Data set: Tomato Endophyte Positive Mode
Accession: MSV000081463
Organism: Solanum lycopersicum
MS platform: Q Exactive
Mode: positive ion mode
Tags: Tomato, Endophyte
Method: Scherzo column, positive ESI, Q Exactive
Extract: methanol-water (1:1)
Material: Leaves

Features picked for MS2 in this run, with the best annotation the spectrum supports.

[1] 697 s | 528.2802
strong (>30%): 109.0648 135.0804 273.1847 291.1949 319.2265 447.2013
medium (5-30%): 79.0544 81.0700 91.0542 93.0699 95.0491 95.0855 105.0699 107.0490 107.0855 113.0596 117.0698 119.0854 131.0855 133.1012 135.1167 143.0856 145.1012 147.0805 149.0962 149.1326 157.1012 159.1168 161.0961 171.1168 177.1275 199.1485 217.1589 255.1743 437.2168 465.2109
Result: Ion C26H42NO10+, likely [M+NH4]+ of C26H38O10; structure open. Confidence 0.99.
Assigned peaks: 465.2109 C24H33O9+ (C2H9NO lost) | 447.2013 C24H31O8+ (C2H11NO2 lost) | 437.2168 C23H33O8+ (C3H9NO2 lost) | 319.2265 C20H31O3+ | 291.1949 C18H27O3+ | 273.1847 C18H25O2+ | 255.1743 C18H23O+ | 217.1589 C15H21O+ | 199.1485 C15H19+ | 177.1275 C12H17O+ | 171.1168 C13H15+ | 161.0961 C11H13O+ | 159.1168 C12H15+ | 157.1012 C12H13+ | 149.1326 C11H17+ | 149.0962 C10H13O+ | 147.0805 C10H11O+ | 145.1012 C11H13+ | 143.0856 C11H11+ | 135.1167 C10H15+ | 135.0804 C9H11O+ | 133.1012 C10H13+ | 131.0855 C10H11+ | 119.0854 C9H11+ | 117.0698 C9H9+ | 113.0596 C6H9O2+ | 109.0648 C7H9O+ | 107.0855 C8H11+ | 107.0490 C7H7O+ | 105.0699 C8H9+ | 95.0855 C7H11+ | 95.0491 C6H7O+ | 93.0699 C7H9+ | 91.0542 C7H7+ | 81.0700 C6H9+ | 79.0544 C6H7+

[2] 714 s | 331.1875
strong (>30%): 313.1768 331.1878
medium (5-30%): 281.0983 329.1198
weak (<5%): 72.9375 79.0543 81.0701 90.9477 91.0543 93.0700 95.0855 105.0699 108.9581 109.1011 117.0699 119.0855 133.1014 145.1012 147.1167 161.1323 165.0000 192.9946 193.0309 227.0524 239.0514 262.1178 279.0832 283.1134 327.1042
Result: Ion C18H28NaO4+, likely [M+Na]+ of C18H28O4; structure open. Confidence 0.90.
Assigned peaks: 331.1878 precursor | 313.1768 C18H26NaO3+ (H2O lost) | 133.1014 C10H13+ | 119.0855 C9H11+ | 105.0699 C8H9+ | 95.0855 C7H11+ | 93.0700 C7H9+ | 91.0543 C7H7+ | 81.0701 C6H9+ | 79.0543 C6H7+

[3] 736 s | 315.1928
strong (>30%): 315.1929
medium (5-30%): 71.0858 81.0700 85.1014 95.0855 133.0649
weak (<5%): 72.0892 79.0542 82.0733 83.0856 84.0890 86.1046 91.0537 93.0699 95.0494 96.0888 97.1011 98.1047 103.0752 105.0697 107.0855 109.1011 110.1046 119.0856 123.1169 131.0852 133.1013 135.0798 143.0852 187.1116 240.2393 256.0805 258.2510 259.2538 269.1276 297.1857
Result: The ion is C18H28NaO3+. Another ion of the same compound would help confirm this. Confidence 0.95.
Assigned peaks: 315.1929 precursor | 187.1116 C13H15O+ | 143.0852 C11H11+ | 135.0798 C9H11O+ | 133.1013 C10H13+ | 133.0649 C9H9O+ | 131.0852 C10H11+ | 123.1169 C9H15+ | 119.0856 C9H11+ | 109.1011 C8H13+ | 107.0855 C8H11+ | 105.0697 C8H9+ | 103.0752 C5H11O2+ | 97.1011 C7H13+ | 95.0855 C7H11+ | 95.0494 C6H7O+ | 93.0699 C7H9+ | 91.0537 C7H7+ | 85.1014 C6H13+ | 83.0856 C6H11+ | 81.0700 C6H9+ | 79.0542 C6H7+ | 71.0858 C5H11+

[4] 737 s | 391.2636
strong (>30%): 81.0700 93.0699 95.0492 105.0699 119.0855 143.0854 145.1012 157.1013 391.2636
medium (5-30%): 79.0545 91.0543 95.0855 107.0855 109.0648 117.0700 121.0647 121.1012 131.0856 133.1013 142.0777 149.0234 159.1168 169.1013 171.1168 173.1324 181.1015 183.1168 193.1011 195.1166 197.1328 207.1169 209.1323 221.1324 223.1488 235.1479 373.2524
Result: Ion formula probably C27H35O2+. Confidence 0.81.
Assigned peaks: 391.2636 precursor | 373.2524 C27H33O+ (H2O lost) | 235.1479 C18H19+ | 223.1488 C17H19+ | 221.1324 C17H17+ | 209.1323 C16H17+ | 207.1169 C16H15+ | 197.1328 C15H17+ | 195.1166 C15H15+ | 193.1011 C15H13+ | 183.1168 C14H15+ | 181.1015 C14H13+ | 173.1324 C13H17+ | 171.1168 C13H15+ | 169.1013 C13H13+ | 159.1168 C12H15+ | 157.1013 C12H13+ | 145.1012 C11H13+ | 143.0854 C11H11+ | 142.0777 C11H10+• | 133.1013 C10H13+ | 131.0856 C10H11+ | 121.1012 C9H13+ | 121.0647 C8H9O+ | 119.0855 C9H11+ | 117.0700 C9H9+ | 109.0648 C7H9O+ | 107.0855 C8H11+ | 105.0699 C8H9+ | 95.0855 C7H11+ | 95.0492 C6H7O+ | 93.0699 C7H9+ | 91.0543 C7H7+ | 81.0700 C6H9+ | 79.0545 C6H7+

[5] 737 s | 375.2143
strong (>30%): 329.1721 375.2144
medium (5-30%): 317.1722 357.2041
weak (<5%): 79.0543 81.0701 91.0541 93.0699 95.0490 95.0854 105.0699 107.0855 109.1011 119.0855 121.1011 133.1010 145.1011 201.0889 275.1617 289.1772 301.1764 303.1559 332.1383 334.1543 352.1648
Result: Ion C20H32NaO5+, likely [M+Na]+ of C20H32O5; structure open. Confidence 1.00.
Assigned peaks: 375.2144 precursor | 357.2041 C20H30NaO4+ (H2O lost) | 329.1721 C18H26NaO4+ (C2H6O lost) | 317.1722 C17H26NaO4+ (C3H6O lost) | 301.1764 C17H26NaO3+ (C3H6O2 lost) | 81.0701 C6H9+
Candidates for C20H32O5 [M+Na]+, with the chance of each: PGI2, CCCCCC(O)C=CC1C(O)CC2OC(=CCCCC(=O)O)CC21, p=48% | none of these, p=52%
